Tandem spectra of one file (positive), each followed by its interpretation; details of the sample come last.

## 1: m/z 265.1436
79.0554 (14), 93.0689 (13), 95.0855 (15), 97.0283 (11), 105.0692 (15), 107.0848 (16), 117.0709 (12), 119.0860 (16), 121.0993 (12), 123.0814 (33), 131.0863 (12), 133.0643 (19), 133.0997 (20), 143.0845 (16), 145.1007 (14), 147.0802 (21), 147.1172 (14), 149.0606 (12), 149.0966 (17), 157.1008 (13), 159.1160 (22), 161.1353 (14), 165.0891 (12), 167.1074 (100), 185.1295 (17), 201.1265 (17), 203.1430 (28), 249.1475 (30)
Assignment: Ion formula C15H21O4+; adduct and structure open. (p = 1.00). Retention time: 231 s.
Assigned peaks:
- 79.0554 = C6H7+
- 93.0689 = C7H9+
- 95.0855 = C7H11+
- 97.0283 = C5H5O2+
- 105.0692 = C8H9+
- 107.0848 = C8H11+
- 117.0709 = C9H9+
- 119.0860 = C9H11+
- 121.0993 = C9H13+
- 123.0814 = C8H11O+
- 131.0863 = C10H11+
- 133.0643 = C9H9O+
- 133.0997 = C10H13+
- 143.0845 = C11H11+
- 145.1007 = C11H13+
- 147.0802 = C10H11O+
- 147.1172 = C11H15+
- 149.0606 = C9H9O2+
- 149.0966 = C10H13O+
- 157.1008 = C12H13+
- 159.1160 = C12H15+
- 165.0891 = C10H13O2+
- 167.1074 = C10H15O2+
- 201.1265 = C14H17O+
- 203.1430 = C14H19O+

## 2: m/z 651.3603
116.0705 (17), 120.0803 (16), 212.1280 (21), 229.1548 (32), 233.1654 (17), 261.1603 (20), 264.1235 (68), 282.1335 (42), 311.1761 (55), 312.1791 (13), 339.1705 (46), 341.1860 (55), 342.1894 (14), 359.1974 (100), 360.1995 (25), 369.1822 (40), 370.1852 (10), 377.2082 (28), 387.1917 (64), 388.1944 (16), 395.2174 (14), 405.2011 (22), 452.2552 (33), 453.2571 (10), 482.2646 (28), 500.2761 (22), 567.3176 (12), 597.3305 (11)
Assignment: C32H51N4O10+; most likely C32H50N4O10 as [M+H]+. No structure assigned. Likely class: Carboxylic acids and derivatives. (p = 0.94). Retention time: 233 s.
Assigned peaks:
- 116.0705 = C5H10NO2+
- 120.0803 = C8H10N+
- 212.1280 = C11H18NO3+
- 229.1548 = C11H21N2O3+
- 233.1654 = C14H21N2O+
- 261.1603 = C15H21N2O2+
- 264.1235 = C14H18NO4+
- 282.1335 = C14H20NO5+
- 359.1974 = C20H27N2O4+
- 377.2082 = C20H29N2O5+
- 387.1917 = C21H27N2O5+
- 405.2011 = C21H29N2O6+
- 500.2761 = C27H38N3O6+
- 597.3305 = C32H45N4O7+
Possible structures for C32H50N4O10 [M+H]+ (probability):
- CC(C)CC(NC(=O)C(Cc1ccccc1)NCC(=O)C(O)C(O)C(O)CO)C(=O)NC(CC(C)C)C(=O)N1CCCC1C(=O)O (in silico), p=18%
- other, p=82%

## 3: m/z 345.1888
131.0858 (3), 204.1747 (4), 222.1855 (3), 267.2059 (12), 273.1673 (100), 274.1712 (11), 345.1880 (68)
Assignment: C15H30NaO7+; most likely C15H30O7 as [M+Na]+. No structure assigned. (p = 0.92). Retention time: 237 s.
Possible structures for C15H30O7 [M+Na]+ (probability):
- CC(O)COC(C)COC(C)COC(C)COCCC(=O)O, p=22%
- CC(O)COC(C)COC(C)COC(C)COC(C)C(=O)O (in silico), p=12%
- CCCCOCCOCCOCCOCCOCCC(=O)O, p=7%
- other, p=59%

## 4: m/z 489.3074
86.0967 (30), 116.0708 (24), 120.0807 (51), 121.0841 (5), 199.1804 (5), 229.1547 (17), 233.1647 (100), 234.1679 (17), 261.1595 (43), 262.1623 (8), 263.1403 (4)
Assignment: Ion formula C26H41N4O5+; adduct and structure open. Likely class: Polypeptides. (p = 1.00). Retention time: 238 s.
Assigned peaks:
- 86.0967 = C5H12N+
- 116.0708 = C5H10NO2+
- 120.0807 = C8H10N+
- 199.1804 = C11H23N2O+
- 229.1547 = C11H21N2O3+
- 233.1647 = C14H21N2O+
- 261.1595 = C15H21N2O2+

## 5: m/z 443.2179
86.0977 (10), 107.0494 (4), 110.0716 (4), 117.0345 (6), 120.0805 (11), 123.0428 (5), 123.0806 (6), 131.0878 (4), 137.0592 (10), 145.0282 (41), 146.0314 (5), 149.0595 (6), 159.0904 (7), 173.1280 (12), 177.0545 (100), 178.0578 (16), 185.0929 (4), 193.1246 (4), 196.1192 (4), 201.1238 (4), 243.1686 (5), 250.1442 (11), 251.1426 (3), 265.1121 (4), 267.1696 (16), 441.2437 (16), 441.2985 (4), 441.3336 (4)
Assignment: Ion formula C24H31N2O6+; adduct and structure open. Likely class: Cinnamic acids and derivatives. (p = 0.95). Retention time: 245 s.
Assigned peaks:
- 86.0977 = C5H12N+
- 117.0345 = C8H5O+
- 120.0805 = C8H10N+
- 123.0428 = C7H7O2+
- 123.0806 = C8H11O+
- 137.0592 = C8H9O2+
- 145.0282 = C9H5O2+
- 149.0595 = C9H9O2+
- 159.0904 = C10H11N2+
- 173.1280 = C8H17N2O2+
- 177.0545 = C10H9O3+
- 196.1192 = C7H18NO5+
- 201.1238 = C9H17N2O3+
- 243.1686 = C12H23N2O3+
- 250.1442 = C14H20NO3+
- 267.1696 = C14H23N2O3+

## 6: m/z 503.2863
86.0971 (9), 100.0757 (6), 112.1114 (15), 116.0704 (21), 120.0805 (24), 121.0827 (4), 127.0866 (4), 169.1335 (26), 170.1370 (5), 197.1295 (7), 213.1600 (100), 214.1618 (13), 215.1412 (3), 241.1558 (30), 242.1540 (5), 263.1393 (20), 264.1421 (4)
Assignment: Ion formula C26H39N4O6+; adduct and structure open. (p = 0.96). Retention time: 250 s.
Assigned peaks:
- 86.0971 = C5H12N+
- 100.0757 = C5H10NO+
- 112.1114 = C7H14N+
- 116.0704 = C5H10NO2+
- 120.0805 = C8H10N+
- 169.1335 = C9H17N2O+
- 197.1295 = C10H17N2O2+
- 213.1600 = C11H21N2O2+
- 242.1540 = C16H20NO+
- 263.1393 = C14H19N2O3+

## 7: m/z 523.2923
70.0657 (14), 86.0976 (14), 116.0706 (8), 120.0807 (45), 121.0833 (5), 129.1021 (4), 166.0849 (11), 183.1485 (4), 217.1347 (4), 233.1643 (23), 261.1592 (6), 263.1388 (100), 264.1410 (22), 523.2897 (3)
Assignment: Ion formula C29H39N4O5+; adduct and structure open. (p = 0.99). Retention time: 250 s.
Assigned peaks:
- 70.0657 = C4H8N+
- 86.0976 = C5H12N+
- 116.0706 = C5H10NO2+
- 120.0807 = C8H10N+
- 166.0849 = C9H12NO2+
- 183.1485 = C10H19N2O+
- 233.1643 = C14H21N2O+
- 261.1592 = C15H21N2O2+
- 263.1388 = C14H19N2O3+
- 523.2897 = precursor

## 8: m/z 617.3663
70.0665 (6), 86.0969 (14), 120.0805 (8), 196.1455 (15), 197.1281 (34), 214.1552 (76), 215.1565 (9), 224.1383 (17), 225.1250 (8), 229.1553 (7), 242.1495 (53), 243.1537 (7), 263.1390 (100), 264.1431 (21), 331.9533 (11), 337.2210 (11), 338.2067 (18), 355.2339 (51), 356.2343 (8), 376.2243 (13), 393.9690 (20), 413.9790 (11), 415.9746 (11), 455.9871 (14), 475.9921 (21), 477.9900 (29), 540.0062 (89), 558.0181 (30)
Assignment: C31H49N6O7+; most likely C31H48N6O7 as [M+H]+. No structure assigned. Likely class: Polypeptides. (p = 0.96). Retention time: 252 s.
Assigned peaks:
- 70.0665 = C4H8N+
- 86.0969 = C5H12N+
- 120.0805 = C8H10N+
- 197.1281 = C10H17N2O2+
- 214.1552 = C10H20N3O2+
- 224.1383 = C11H18N3O2+
- 229.1553 = C11H21N2O3+
- 242.1495 = C11H20N3O3+
- 263.1390 = C14H19N2O3+
- 338.2067 = C17H28N3O4+

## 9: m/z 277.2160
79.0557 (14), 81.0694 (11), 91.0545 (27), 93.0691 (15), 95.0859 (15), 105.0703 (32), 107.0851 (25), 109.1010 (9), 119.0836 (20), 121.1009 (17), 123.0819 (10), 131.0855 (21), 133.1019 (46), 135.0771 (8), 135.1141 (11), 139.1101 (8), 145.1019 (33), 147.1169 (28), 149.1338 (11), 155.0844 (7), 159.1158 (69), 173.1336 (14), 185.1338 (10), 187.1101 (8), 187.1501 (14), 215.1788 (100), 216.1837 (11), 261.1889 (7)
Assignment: Ion formula C18H29O2+; adduct and structure open. (p = 1.00). Retention time: 253 s.
Assigned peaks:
- 81.0694 = C6H9+
- 91.0545 = C7H7+
- 93.0691 = C7H9+
- 95.0859 = C7H11+
- 105.0703 = C8H9+
- 107.0851 = C8H11+
- 109.1010 = C8H13+
- 119.0836 = C9H11+
- 121.1009 = C9H13+
- 131.0855 = C10H11+
- 133.1019 = C10H13+
- 139.1101 = C9H15O+
- 145.1019 = C11H13+
- 147.1169 = C11H15+
- 159.1158 = C12H15+
- 173.1336 = C13H17+
- 215.1788 = C16H23+

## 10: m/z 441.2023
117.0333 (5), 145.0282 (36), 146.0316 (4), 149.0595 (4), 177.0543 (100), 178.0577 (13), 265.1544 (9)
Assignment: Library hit: Diferuloyl putrescine; C24H28N2O6; [M+H]+; COc1cc(C=CC(=O)NCCCCNC(=O)C=Cc2ccc(O)c(OC)c2)ccc1O. Retention time: 255 s.
Assigned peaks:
- 117.0333 = C8H5O+
- 145.0282 = C9H5O2+
- 149.0595 = C9H9O2+ (*C=Cc1ccc(O)c(OC)c1)
- 177.0543 = C10H9O3+ feruloyl acylium
- 265.1544 = C14H21N2O3+ (*NCCCCNC(=O)C=Cc1ccc(O)c(OC)c1)

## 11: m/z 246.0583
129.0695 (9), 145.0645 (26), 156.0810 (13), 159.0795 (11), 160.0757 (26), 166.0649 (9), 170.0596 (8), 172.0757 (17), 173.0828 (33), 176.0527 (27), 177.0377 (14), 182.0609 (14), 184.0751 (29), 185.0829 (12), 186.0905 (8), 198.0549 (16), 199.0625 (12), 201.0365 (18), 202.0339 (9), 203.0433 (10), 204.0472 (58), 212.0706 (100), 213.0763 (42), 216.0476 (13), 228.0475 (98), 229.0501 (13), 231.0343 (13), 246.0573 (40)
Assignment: Ion formula C13H12NO2S+; adduct and structure open. (p = 1.00). Retention time: 258 s.
Assigned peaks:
- 129.0695 = C10H9+
- 145.0645 = C10H9O+
- 156.0810 = C11H10N+
- 159.0795 = C11H11O+
- 160.0757 = C10H10NO+
- 166.0649 = C12H8N+
- 170.0596 = C11H8NO+
- 172.0757 = C11H10NO+
- 176.0527 = C10H10NS+
- 177.0377 = C10H9OS+
- 182.0609 = C12H8NO+
- 184.0751 = C12H10NO+
- 186.0905 = C12H12NO+
- 198.0549 = C12H8NO2+
- 201.0365 = C12H9OS+
- 204.0472 = C11H10NOS+
- 212.0706 = C13H10NO2+
- 216.0476 = C12H10NOS+
- 228.0475 = C13H10NOS+
- 246.0573 = precursor

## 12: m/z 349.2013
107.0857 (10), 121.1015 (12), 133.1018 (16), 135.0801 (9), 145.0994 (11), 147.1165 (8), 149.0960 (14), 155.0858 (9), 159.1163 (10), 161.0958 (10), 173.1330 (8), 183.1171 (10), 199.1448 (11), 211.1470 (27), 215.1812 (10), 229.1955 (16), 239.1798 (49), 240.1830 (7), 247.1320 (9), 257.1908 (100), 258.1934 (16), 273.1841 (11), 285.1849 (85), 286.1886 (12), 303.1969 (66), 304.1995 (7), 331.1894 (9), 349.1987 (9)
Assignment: C20H29O5+; most likely C20H28O5 as [M+H]+. No structure assigned. (p = 0.93). Retention time: 260 s.
Assigned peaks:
- 107.0857 = C8H11+
- 121.1015 = C9H13+
- 133.1018 = C10H13+
- 135.0801 = C9H11O+
- 145.0994 = C11H13+
- 147.1165 = C11H15+
- 149.0960 = C10H13O+
- 155.0858 = C12H11+
- 159.1163 = C12H15+
- 161.0958 = C11H13O+
- 173.1330 = C13H17+
- 183.1171 = C14H15+
- 211.1470 = C16H19+
- 229.1955 = C17H25+
- 239.1798 = C18H23+
- 247.1320 = C15H19O3+
- 257.1908 = C18H25O+
- 273.1841 = C18H25O2+
- 285.1849 = C19H25O2+
- 303.1969 = C19H27O3+
- 331.1894 = C20H27O4+
- 349.1987 = precursor
Possible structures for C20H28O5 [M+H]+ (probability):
- Gibberellin A53, C=C1CC23CC1(O)CCC2C1(C)CCCC(C)(C(=O)O)C1C3C(=O)O, p=15%
- C=C1CC23CC1CCC2C1(CO)CCCC(C)(C(=O)O)C1C3C(=O)O, p=13%
- Gibberellin A14, C=C1CC23CC1CCC2C1(C)CCC(O)C(C)(C(=O)O)C1C3C(=O)O, p=8%
- C=C1CC23CC1CCC2C1(C)CCCC(C)(C(=O)O)C1(O)C3C(=O)O, p=4%
- other, p=60%

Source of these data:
Source: Mus musculus
Mass spectrometer: maXis
Preparation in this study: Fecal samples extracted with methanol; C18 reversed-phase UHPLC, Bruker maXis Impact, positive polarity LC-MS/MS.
Material: feces
Method: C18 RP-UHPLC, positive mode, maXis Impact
Extract: methanol
Dataset: SEED Mouse Fecal
